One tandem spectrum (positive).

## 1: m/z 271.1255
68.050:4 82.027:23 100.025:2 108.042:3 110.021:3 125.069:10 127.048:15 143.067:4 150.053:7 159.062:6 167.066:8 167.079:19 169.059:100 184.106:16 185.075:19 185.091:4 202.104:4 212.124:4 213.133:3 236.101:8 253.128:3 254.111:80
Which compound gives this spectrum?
Unknown. Elutes at 0.5 min.

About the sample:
MS platform: Q Exactive HF
Preparation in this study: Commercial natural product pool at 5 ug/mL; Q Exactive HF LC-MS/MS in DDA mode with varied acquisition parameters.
Sample metadata: dose: 5 ug/mL; method: DDA, apex trigger off; material: commercial natural products pool
Title: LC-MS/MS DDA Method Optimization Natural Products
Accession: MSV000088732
